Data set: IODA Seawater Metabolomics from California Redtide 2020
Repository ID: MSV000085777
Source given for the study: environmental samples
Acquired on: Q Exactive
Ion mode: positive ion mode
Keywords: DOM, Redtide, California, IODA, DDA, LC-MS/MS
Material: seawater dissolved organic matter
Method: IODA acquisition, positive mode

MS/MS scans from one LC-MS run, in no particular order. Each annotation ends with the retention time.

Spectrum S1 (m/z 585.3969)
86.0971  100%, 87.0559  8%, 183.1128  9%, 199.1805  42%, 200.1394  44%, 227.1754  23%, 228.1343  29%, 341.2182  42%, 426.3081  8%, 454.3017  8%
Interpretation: C28H53N6O7+; most likely C28H52N6O7 as [M+H]+. No structure assigned. RT = 5.9 min.
Peak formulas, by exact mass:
m/z 86.0971 C5H12N+
m/z 87.0559 C3H7N2O+
m/z 183.1128 C9H15N2O2+
m/z 199.1805 C11H23N2O+
m/z 200.1394 C9H18N3O2+
m/z 227.1754 C12H23N2O2+
m/z 228.1343 C10H18N3O3+
m/z 341.2182 C16H29N4O4+
m/z 426.3081 C21H40N5O4+ loss of C7H13NO3
m/z 454.3017 C22H40N5O5+ loss of C6H13NO2

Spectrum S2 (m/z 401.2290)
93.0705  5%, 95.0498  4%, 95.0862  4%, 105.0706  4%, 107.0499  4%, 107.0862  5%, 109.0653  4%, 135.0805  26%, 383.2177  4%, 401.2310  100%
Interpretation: C22H34NaO5+; most likely C22H34O5 as [M+Na]+. No structure assigned. RT = 8.6 min.
Peak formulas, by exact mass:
m/z 93.0705 C7H9+
m/z 95.0498 C6H7O+
m/z 95.0862 C7H11+
m/z 105.0706 C8H9+
m/z 107.0499 C7H7O+
m/z 107.0862 C8H11+
m/z 109.0653 C7H9O+
m/z 135.0805 C9H11O+
m/z 401.2310 C22H34NaO5+ (precursor)

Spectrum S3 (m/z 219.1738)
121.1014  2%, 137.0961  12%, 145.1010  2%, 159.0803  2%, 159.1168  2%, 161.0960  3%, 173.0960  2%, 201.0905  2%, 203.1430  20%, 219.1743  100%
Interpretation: The ion is C15H23O+. RT = 6.8 min.
Chance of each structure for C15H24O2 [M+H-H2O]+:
2,6-di-tert-butyl-4-methoxyphenol, COc1cc(C(C)(C)C)c(O)c(C(C)(C)C)c1: 16%
3,5-Di-tert-butyl-4-hydroxybenzyl alcohol, CC(C)(C)c1cc(CO)cc(C(C)(C)C)c1O: 7%
something else: 77%
Peak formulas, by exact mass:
m/z 121.1014 C9H13+ loss of C6H10O
m/z 137.0961 C9H13O+ loss of C6H10
m/z 145.1010 C11H13+ loss of C4H10O
m/z 159.1168 C12H15+ loss of C3H8O
m/z 161.0960 C11H13O+ loss of C4H10
m/z 203.1430 C14H19O+ loss of CH4
m/z 219.1743 C15H23O+ (precursor)

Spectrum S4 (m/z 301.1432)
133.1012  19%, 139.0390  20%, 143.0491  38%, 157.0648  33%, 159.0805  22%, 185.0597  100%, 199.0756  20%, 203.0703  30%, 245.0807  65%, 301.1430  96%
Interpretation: The ion is C18H21O4+. RT = 8.7 min.
Peak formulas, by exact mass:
m/z 133.1012 C10H13+ loss of C8H8O4
m/z 139.0390 C7H7O3+ loss of C11H14O
m/z 143.0491 C10H7O+ loss of C8H14O3
m/z 157.0648 C11H9O+ loss of C7H12O3
m/z 159.0805 C11H11O+ loss of C7H10O3
m/z 185.0597 C12H9O2+ loss of C6H12O2
m/z 199.0756 C13H11O2+ loss of C5H10O2
m/z 203.0703 C12H11O3+ loss of C6H10O
m/z 245.0807 C14H13O4+ loss of C4H8
m/z 301.1430 C18H21O4+ (precursor)

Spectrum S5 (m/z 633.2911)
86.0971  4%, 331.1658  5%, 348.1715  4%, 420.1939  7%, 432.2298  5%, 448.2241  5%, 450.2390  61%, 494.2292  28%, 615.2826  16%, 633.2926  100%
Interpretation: C34H41N4O8+; most likely C34H40N4O8 as [M+H]+. No structure assigned. Class: Tetrapyrroles and derivatives. RT = 6.8 min.
Peak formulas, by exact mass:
m/z 86.0971 C5H12N+
m/z 331.1658 C18H23N2O4+
m/z 348.1715 C21H22N3O2+
m/z 448.2241 C26H30N3O4+ loss of C8H11NO4
m/z 450.2390 C26H32N3O4+ loss of C8H9NO4
m/z 494.2292 C27H32N3O6+ loss of C7H9NO2
m/z 615.2826 C34H39N4O7+ loss of H2O
m/z 633.2926 C34H41N4O8+ (precursor)

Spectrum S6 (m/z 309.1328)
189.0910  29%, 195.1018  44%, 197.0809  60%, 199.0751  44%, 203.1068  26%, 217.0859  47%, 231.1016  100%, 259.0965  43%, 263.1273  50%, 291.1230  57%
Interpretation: The ion is C16H21O6+. RT = 7.2 min.
Peak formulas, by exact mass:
m/z 189.0910 C12H13O2+ loss of C4H8O4
m/z 195.1018 C11H15O3+ loss of C5H6O3
m/z 197.0809 C10H13O4+ loss of C6H8O2
m/z 199.0751 C13H11O2+ loss of C3H10O4
m/z 203.1068 C13H15O2+ loss of C3H6O4
m/z 217.0859 C13H13O3+ loss of C3H8O3
m/z 231.1016 C14H15O3+ loss of C2H6O3
m/z 259.0965 C15H15O4+ loss of CH6O2
m/z 263.1273 C15H19O4+ loss of CH2O2
m/z 291.1230 C16H19O5+ loss of H2O

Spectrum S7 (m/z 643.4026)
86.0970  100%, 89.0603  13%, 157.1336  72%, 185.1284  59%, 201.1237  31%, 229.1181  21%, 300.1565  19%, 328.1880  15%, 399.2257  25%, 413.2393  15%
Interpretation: C30H55N6O9+; most likely C30H54N6O9 as [M+H]+. No structure assigned. Class: Carboxylic acids and derivatives. RT = 6.0 min.
Peak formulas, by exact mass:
m/z 86.0970 C5H12N+
m/z 89.0603 C4H9O2+
m/z 157.1336 C8H17N2O+
m/z 185.1284 C9H17N2O2+
m/z 201.1237 C9H17N2O3+
m/z 229.1181 C10H17N2O4+
m/z 300.1565 C13H22N3O5+
m/z 328.1880 C15H26N3O5+
m/z 413.2393 C19H33N4O6+

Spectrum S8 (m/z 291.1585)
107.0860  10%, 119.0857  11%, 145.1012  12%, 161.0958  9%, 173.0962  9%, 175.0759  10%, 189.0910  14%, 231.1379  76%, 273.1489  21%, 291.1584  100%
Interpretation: The ion is C17H23O4+. RT = 7.0 min.
Peak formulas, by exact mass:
m/z 107.0860 C8H11+ loss of C9H12O4
m/z 119.0857 C9H11+ loss of C8H12O4
m/z 145.1012 C11H13+ loss of C6H10O4
m/z 161.0958 C11H13O+ loss of C6H10O3
m/z 173.0962 C12H13O+ loss of C5H10O3
m/z 175.0759 C11H11O2+ loss of C6H12O2
m/z 189.0910 C12H13O2+ loss of C5H10O2
m/z 231.1379 C15H19O2+ loss of C2H4O2
m/z 273.1489 C17H21O3+ loss of H2O
m/z 291.1584 C17H23O4+ (precursor)

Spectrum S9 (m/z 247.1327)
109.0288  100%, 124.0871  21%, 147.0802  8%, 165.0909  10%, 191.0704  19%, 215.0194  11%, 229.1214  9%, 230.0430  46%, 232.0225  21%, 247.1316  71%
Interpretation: The ion is C15H19O3+. RT = 6.5 min.
Peak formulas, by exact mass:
m/z 109.0288 C6H5O2+ loss of C9H14O
m/z 147.0802 C10H11O+ loss of C5H8O2
m/z 165.0909 C10H13O2+ loss of C5H6O
m/z 191.0704 C11H11O3+ loss of C4H8
m/z 247.1316 C15H19O3+ (precursor)

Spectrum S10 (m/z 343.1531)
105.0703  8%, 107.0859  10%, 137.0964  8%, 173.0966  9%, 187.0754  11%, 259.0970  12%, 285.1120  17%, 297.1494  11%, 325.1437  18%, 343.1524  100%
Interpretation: The ion is C20H23O5+. RT = 7.4 min.
Peak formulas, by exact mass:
m/z 105.0703 C8H9+
m/z 107.0859 C8H11+
m/z 137.0964 C9H13O+
m/z 173.0966 C12H13O+ loss of C8H10O4
m/z 187.0754 C12H11O2+ loss of C8H12O3
m/z 259.0970 C15H15O4+ loss of C5H8O
m/z 285.1120 C17H17O4+ loss of C3H6O
m/z 297.1494 C19H21O3+ loss of CH2O2
m/z 325.1437 C20H21O4+ loss of H2O
m/z 343.1524 C20H23O5+ (precursor)

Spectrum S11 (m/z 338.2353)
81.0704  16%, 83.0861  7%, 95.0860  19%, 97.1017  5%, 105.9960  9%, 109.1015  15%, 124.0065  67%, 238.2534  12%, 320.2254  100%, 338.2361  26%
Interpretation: C16H36NO4S+; most likely C16H35NO4S as [M+H]+. No structure assigned. Class: Organic sulfonic acids and derivatives. RT = 9.4 min.
Chance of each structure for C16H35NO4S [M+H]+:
CCCCCCCCCCCCCC(O)C(N)CS(=O)(=O)O (in silico): 12%
something else: 88%
Peak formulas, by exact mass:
m/z 81.0704 C6H9+
m/z 83.0861 C6H11+
m/z 95.0860 C7H11+
m/z 97.1017 C7H13+
m/z 105.9960 C2H4NO2S+
m/z 109.1015 C8H13+
m/z 124.0065 C2H6NO3S+
m/z 238.2534 C16H32N+ loss of H4O4S
m/z 320.2254 C16H34NO3S+ loss of H2O
m/z 338.2361 C16H36NO4S+ (precursor)

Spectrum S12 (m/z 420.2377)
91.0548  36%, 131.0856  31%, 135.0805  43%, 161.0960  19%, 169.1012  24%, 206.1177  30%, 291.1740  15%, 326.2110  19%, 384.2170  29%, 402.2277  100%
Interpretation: C23H34NO6+; most likely C23H33NO6 as [M+H]+. No structure assigned. RT = 6.2 min.
Peak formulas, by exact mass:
m/z 91.0548 C7H7+
m/z 131.0856 C10H11+
m/z 135.0805 C9H11O+
m/z 161.0960 C11H13O+
m/z 169.1012 C13H13+
m/z 206.1177 C12H16NO2+
m/z 291.1740 C21H23O+ loss of C2H11NO5
m/z 326.2110 C21H28NO2+ loss of C2H6O4
m/z 384.2170 C23H30NO4+ loss of 2 H2O
m/z 402.2277 C23H32NO5+ loss of H2O

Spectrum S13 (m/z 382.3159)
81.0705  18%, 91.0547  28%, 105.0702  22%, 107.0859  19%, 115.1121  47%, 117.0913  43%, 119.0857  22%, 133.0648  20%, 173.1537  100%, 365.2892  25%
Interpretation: C19H44NO6+; most likely C19H40O6 as [M+NH4]+. No structure assigned. RT = 9.6 min.
Chance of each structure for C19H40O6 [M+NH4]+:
5,8,11,14-tetramethyl-4,7,10,13,16-pentaoxaicosan-2-ol, CCCCOCC(C)OCC(C)OCC(C)OCC(C)OCC(C)O: 7%
CCCCOC(C)COC(C)COC(C)COC(C)COC(C)CO: 4%
something else: 89%
Peak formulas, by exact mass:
m/z 81.0705 C6H9+
m/z 91.0547 C7H7+
m/z 105.0702 C8H9+
m/z 107.0859 C8H11+
m/z 115.1121 C7H15O+
m/z 117.0913 C6H13O2+
m/z 119.0857 C9H11+
m/z 133.0648 C9H9O+
m/z 173.1537 C10H21O2+
m/z 365.2892 C19H41O6+ loss of NH3

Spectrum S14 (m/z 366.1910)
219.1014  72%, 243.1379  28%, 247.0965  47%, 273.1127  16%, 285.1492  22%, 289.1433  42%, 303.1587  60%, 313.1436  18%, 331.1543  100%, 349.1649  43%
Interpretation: C19H28NO6+; most likely C19H24O6 as [M+NH4]+. No structure assigned. RT = 6.6 min.
Chance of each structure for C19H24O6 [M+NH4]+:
Eremantholide A, CC1=CC2OC(=O)C3(C)C2C(CC2(C)OC1=CC2=O)OC3(O)C(C)C: 19%
Abyssomicin I, CC1CCC(=O)C2=C3OC4(C)C(C)CC3(OC2=O)C(C=CC1O)C4O: 11%
Abybetaomicin H, CC1CC(C)C(=O)C2=C3OC4C(C)CC3(OC2=O)C(CCC1=O)C4O: 6%
Abybetaomicin D, CC1CC(C)C(O)=C2C(=O)OC34CC(C)C5OC23C(CC4C5O)C1=O: 5%
something else: 59%
Peak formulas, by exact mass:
m/z 219.1014 C13H15O3+ loss of C6H13NO3
m/z 243.1379 C16H19O2+ loss of C3H9NO4
m/z 247.0965 C14H15O4+ loss of C5H13NO2
m/z 273.1127 C16H17O4+ loss of C3H11NO2
m/z 285.1492 C18H21O3+ loss of CH7NO3
m/z 289.1433 C17H21O4+ loss of C2H7NO2
m/z 303.1587 C18H23O4+ loss of CH5NO2
m/z 313.1436 C19H21O4+ loss of 2 H2O + NH3
m/z 331.1543 C19H23O5+ loss of H2O + NH3
m/z 349.1649 C19H25O6+ loss of NH3

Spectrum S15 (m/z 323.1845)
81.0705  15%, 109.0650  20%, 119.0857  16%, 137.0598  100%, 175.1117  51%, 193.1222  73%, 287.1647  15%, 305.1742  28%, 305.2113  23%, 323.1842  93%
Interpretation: The ion is C18H27O5+. RT = 6.8 min.
Peak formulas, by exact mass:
m/z 81.0705 C6H9+
m/z 109.0650 C7H9O+
m/z 119.0857 C9H11+
m/z 137.0598 C8H9O2+ loss of C10H18O3
m/z 175.1117 C12H15O+ loss of C6H12O4
m/z 193.1222 C12H17O2+ loss of C6H10O3
m/z 287.1647 C18H23O3+ loss of 2 H2O
m/z 305.1742 C18H25O4+ loss of H2O
m/z 323.1842 C18H27O5+ (precursor)

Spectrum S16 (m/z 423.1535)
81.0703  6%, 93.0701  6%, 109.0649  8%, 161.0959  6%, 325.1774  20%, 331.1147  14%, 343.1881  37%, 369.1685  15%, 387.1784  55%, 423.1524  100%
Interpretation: C20H29ClNaO6+; most likely C20H29ClO6 as [M+Na]+. No structure assigned. RT = 7.3 min.
Peak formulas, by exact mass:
m/z 81.0703 C6H9+
m/z 93.0701 C7H9+
m/z 109.0649 C7H9O+
m/z 161.0959 C11H13O+
m/z 325.1774 C19H26NaO3+ loss of CH3ClO3
m/z 331.1147 C16H20NaO6+ loss of C4H9Cl
m/z 343.1881 C19H28NaO4+ loss of CHClO2
m/z 387.1784 C20H28NaO6+ loss of HCl
m/z 423.1524 C20H29ClNaO6+ (precursor)

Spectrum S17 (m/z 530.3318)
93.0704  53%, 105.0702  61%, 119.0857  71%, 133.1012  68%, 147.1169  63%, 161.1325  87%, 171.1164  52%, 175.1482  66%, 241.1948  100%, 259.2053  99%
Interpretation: C27H48NO9+; most likely C27H44O9 as [M+NH4]+. No structure assigned. RT = 9.8 min.
Peak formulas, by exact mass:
m/z 93.0704 C7H9+
m/z 105.0702 C8H9+
m/z 119.0857 C9H11+
m/z 133.1012 C10H13+
m/z 147.1169 C11H15+
m/z 161.1325 C12H17+
m/z 171.1164 C13H15+
m/z 175.1482 C13H19+
m/z 241.1948 C18H25+
m/z 259.2053 C18H27O+

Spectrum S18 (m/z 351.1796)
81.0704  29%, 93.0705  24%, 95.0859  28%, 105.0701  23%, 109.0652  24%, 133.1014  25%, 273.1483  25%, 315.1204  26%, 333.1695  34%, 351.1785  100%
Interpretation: The ion is C19H27O6+. RT = 6.9 min.
Peak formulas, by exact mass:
m/z 81.0704 C6H9+
m/z 93.0705 C7H9+
m/z 95.0859 C7H11+
m/z 105.0701 C8H9+
m/z 109.0652 C7H9O+
m/z 133.1014 C10H13+
m/z 273.1483 C17H21O3+ loss of C2H6O3
m/z 333.1695 C19H25O5+ loss of H2O
m/z 351.1785 C19H27O6+ (precursor)

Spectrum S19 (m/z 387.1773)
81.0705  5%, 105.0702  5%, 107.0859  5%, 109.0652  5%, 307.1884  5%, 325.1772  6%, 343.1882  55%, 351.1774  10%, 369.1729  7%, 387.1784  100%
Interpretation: C20H28NaO6+; most likely C20H28O6 as [M+Na]+. No structure assigned. RT = 6.2 min.
Peak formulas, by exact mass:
m/z 81.0705 C6H9+
m/z 105.0702 C8H9+
m/z 107.0859 C8H11+
m/z 109.0652 C7H9O+
m/z 325.1772 C19H26NaO3+ loss of CH2O3
m/z 343.1882 C19H28NaO4+ loss of CO2
m/z 387.1784 C20H28NaO6+ (precursor)

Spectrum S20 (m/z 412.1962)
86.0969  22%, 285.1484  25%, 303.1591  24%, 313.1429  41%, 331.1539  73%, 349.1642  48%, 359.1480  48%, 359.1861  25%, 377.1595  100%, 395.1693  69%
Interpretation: The ion is C20H30NO8+. RT = 6.0 min.
Peak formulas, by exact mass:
m/z 285.1484 C18H21O3+ loss of C2H9NO5
m/z 303.1591 C18H23O4+ loss of C2H7NO4
m/z 313.1429 C19H21O4+ loss of CH9NO4
m/z 331.1539 C19H23O5+ loss of CH7NO3
m/z 349.1642 C19H25O6+ loss of CH5NO2
m/z 359.1480 C20H23O6+ loss of 2 H2O + NH3
m/z 377.1595 C20H25O7+ loss of H2O + NH3
m/z 395.1693 C20H27O8+ loss of NH3

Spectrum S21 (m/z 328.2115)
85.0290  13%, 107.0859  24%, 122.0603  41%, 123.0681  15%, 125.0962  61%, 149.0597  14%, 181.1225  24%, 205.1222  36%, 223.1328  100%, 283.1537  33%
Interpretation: The ion is C17H30NO5+. RT = 7.8 min.
Peak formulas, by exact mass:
m/z 85.0290 C4H5O2+
m/z 107.0859 C8H11+
m/z 125.0962 C8H13O+
m/z 149.0597 C9H9O2+ loss of C8H21NO3
m/z 181.1225 C11H17O2+ loss of C6H13NO3
m/z 223.1328 C13H19O3+ loss of C4H11NO2
m/z 283.1537 C15H23O5+ loss of C2H7N

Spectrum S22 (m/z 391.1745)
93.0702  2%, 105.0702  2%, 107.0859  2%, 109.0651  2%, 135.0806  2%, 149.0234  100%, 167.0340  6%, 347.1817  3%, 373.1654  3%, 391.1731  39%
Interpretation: Level 4: C21H26O7 | [M+H]+. RT = 6.0 min.
Peak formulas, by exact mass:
m/z 149.0234 C8H5O3+
m/z 167.0340 C8H7O4+
m/z 391.1731 C21H27O7+ (precursor)

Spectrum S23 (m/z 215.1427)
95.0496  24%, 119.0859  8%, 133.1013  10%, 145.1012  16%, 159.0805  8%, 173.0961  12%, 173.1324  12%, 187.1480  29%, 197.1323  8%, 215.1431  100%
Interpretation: The ion is C15H19O+. Class: Prenol lipids. RT = 9.9 min.
Peak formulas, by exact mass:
m/z 95.0496 C6H7O+ loss of C9H12
m/z 119.0859 C9H11+ loss of C6H8O
m/z 133.1013 C10H13+ loss of C5H6O
m/z 145.1012 C11H13+ loss of C4H6O
m/z 159.0805 C11H11O+ loss of C4H8
m/z 173.0961 C12H13O+ loss of C3H6
m/z 173.1324 C13H17+ loss of C2H2O
m/z 187.1480 C14H19+ loss of CO
m/z 197.1323 C15H17+ loss of H2O
m/z 215.1431 C15H19O+ (precursor)

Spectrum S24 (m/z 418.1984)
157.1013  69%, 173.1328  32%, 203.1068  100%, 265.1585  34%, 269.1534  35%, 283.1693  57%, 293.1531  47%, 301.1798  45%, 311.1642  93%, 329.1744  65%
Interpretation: The ion is C20H33ClNO6+. Another ion of the same compound would help confirm this. RT = 7.3 min.
Peak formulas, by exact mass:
m/z 157.1013 C12H13+
m/z 173.1328 C13H17+
m/z 203.1068 C13H15O2+
m/z 265.1585 C19H21O+ loss of CH12ClNO5
m/z 269.1534 C18H21O2+ loss of C2H12ClNO4
m/z 283.1693 C19H23O2+ loss of CH10ClNO4
m/z 301.1798 C19H25O3+ loss of CH8ClNO3
m/z 311.1642 C17H26ClNO2+•
m/z 329.1744 C17H28ClNO3+•

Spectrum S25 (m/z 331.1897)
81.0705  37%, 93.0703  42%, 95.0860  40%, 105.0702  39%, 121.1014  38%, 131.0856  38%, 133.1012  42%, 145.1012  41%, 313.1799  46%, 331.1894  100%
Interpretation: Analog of 4-Androsten-11beta-ol-3,17-dione (CC12CC(O)C3C(CCC4=CC(=O)CCC43C)C1CCC2=O); mass difference +27.9949, +CO. That gives C20H26O4 ([M+H]+). Treat the relationship as a lead only. RT = 9.8 min.
Peak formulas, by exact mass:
m/z 81.0705 C6H9+
m/z 93.0703 C7H9+
m/z 95.0860 C7H11+
m/z 105.0702 C8H9+
m/z 121.1014 C9H13+
m/z 131.0856 C10H11+
m/z 133.1012 C10H13+ loss of C10H14O4
m/z 145.1012 C11H13+ loss of C9H14O4
m/z 331.1894 C20H27O4+ (precursor)

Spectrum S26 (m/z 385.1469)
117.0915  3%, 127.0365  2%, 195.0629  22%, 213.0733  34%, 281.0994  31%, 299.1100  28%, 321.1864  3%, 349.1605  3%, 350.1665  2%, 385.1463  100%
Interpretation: C16H26NaO9+; most likely C16H26O9 as [M+Na]+. No structure assigned. RT = 6.1 min.
Chance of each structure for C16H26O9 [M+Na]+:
CC(O)CC(=O)OC(C)CC(=O)OC(C)CC(=O)OC(C)CC(=O)O: 46%
CCC(O)C(=O)OC(CC)C(=O)OC(CC)C(=O)OC(CC)C(=O)O: 4%
something else: 50%
Peak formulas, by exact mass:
m/z 117.0915 C6H13O2+
m/z 127.0365 C4H8NaO3+
m/z 195.0629 C8H12NaO4+ loss of C8H14O5
m/z 213.0733 C8H14NaO5+ loss of C8H12O4
m/z 281.0994 C12H18NaO6+ loss of C4H8O3
m/z 299.1100 C12H20NaO7+ loss of C4H6O2
m/z 385.1463 C16H26NaO9+ (precursor)

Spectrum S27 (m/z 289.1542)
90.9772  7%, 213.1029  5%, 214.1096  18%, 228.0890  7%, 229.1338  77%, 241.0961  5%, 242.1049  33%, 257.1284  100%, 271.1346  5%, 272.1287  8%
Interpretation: C16H21N2O3+; most likely C16H20N2O3 as [M+H]+. No structure assigned. RT = 6.8 min.
Chance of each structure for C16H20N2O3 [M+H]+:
Rollipyrrole, C=CC1=C(C)C(=O)NC1(C=C1NC(=O)C(CC)=C1C)OC: 10%
CCC1=C(C)C(=O)NC1=Cc1[nH]c(C)c(C(=O)OC)c1C: 4%
CCC1=C(C)C(=O)NC1=Cc1[nH]cc(CCC(=O)O)c1C: 3%
something else: 83%
Peak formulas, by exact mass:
m/z 213.1029 C13H13N2O+ loss of C3H8O2
m/z 214.1096 C13H14N2O+•
m/z 229.1338 C14H17N2O+ loss of C2H4O2
m/z 242.1049 C14H14N2O2+•
m/z 257.1284 C15H17N2O2+ loss of CH4O
m/z 272.1287 C16H18NO3+ loss of NH3

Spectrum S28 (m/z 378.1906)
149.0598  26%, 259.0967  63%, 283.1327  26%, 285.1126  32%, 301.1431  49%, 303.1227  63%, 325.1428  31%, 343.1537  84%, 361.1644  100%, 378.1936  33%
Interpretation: C20H28NO6+; most likely C20H24O6 as [M+NH4]+. No structure assigned. RT = 7.4 min.
Peak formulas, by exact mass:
m/z 149.0598 C9H9O2+
m/z 259.0967 C15H15O4+ loss of C5H13NO2
m/z 283.1327 C18H19O3+ loss of C2H9NO3
m/z 285.1126 C17H17O4+ loss of C3H11NO2
m/z 301.1431 C18H21O4+ loss of C2H7NO2
m/z 303.1227 C17H19O5+ loss of C3H9NO
m/z 325.1428 C20H21O4+ loss of 2 H2O + NH3
m/z 343.1537 C20H23O5+ loss of H2O + NH3
m/z 361.1644 C20H25O6+ loss of NH3
m/z 378.1936 C20H28NO6+ (precursor)

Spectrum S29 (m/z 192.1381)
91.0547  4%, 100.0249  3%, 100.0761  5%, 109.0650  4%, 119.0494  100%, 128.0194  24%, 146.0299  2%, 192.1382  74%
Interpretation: The ion is C12H18NO+. Class: Benzene and substituted derivatives. RT = 8.1 min.
Peak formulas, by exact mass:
m/z 91.0547 C7H7+ loss of C5H11NO
m/z 100.0761 C5H10NO+ loss of C7H8
m/z 109.0650 C7H9O+ loss of C5H9N
m/z 119.0494 C8H7O+ loss of C4H11N
m/z 192.1382 C12H18NO+ (precursor)

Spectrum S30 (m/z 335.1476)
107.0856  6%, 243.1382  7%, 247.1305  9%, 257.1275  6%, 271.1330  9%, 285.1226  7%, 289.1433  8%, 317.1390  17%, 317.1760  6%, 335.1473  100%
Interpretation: The ion is C18H23O6+. RT = 5.8 min.
Peak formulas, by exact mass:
m/z 107.0856 C8H11+
m/z 243.1382 C16H19O2+ loss of C2H4O4
m/z 271.1330 C17H19O3+ loss of CH2O2 + H2O
m/z 289.1433 C17H21O4+ loss of CH2O2
m/z 317.1390 C18H21O5+ loss of H2O
m/z 335.1473 C18H23O6+ (precursor)

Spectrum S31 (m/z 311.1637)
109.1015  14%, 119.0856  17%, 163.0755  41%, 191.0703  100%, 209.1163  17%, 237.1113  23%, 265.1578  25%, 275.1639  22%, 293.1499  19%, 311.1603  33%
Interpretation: The ion is C20H23O3+. RT = 9.0 min.
Peak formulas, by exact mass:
m/z 109.1015 C8H13+
m/z 119.0856 C9H11+ loss of C11H12O3
m/z 163.0755 C10H11O2+ loss of C10H12O
m/z 191.0703 C11H11O3+ loss of C9H12

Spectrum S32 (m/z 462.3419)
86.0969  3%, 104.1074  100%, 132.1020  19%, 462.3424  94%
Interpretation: The ion is C24H48NO7+. RT = 9.9 min.
Peak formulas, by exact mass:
m/z 104.1074 C5H14NO+
m/z 132.1020 C6H14NO2+
m/z 462.3424 C24H48NO7+ (precursor)
